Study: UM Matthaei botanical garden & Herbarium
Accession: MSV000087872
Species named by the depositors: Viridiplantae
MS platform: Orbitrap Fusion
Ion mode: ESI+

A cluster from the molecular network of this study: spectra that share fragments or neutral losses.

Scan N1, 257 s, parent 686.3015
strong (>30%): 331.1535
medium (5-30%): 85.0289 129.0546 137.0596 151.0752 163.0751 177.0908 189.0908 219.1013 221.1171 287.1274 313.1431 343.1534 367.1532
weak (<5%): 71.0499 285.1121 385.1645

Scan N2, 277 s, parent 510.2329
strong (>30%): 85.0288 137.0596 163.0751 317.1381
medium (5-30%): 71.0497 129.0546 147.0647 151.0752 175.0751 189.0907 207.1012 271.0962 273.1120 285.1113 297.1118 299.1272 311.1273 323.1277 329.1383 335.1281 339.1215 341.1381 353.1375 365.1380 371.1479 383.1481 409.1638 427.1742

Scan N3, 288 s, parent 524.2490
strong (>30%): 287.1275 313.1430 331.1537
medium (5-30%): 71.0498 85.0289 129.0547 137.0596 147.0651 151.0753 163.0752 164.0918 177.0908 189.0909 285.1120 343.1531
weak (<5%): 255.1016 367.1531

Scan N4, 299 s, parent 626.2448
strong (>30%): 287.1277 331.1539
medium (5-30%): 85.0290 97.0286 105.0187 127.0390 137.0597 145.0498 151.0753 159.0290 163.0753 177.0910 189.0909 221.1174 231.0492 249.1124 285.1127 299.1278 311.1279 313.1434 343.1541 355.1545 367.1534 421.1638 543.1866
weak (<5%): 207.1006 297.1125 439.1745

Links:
N2 to N3: +14.0161, +CH2
N3 to N1: +162.0525, +C6H10O5
N3 to N4: +101.9958, +C3H2O4

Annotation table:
N2: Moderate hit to Massonianoside B, COc1cc(C2Oc3c(O)cc(CCCO)cc3C2CO)ccc1OC1OC(C)C(O)C(O)C1O; C25H32O10 as [M+NH4]+. The formula is firmer than the structure.
N3: Fragments: 331.1537 C19H23O5+, 287.1275 C17H19O4+. C26H34O10, [M+NH4]+: Icariside E4 or an isomer (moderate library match). COc1cc(C2Oc3c(OC)cc(CCCO)cc3C2CO)ccc1OC1OC(C)C(O)C(O)C1O
N1: Assigned ions: 331.1535 C19H23O5+, 313.1431 C19H21O4+. Likely formula C32H44O15 ([M+NH4]+, ion C32H48NO15+).
N4: Assigned ions: 331.1539 C19H23O5+, 287.1277 C17H19O4+. Likely formula C29H36O14 ([M+NH4]+, ion C29H40NO14+).
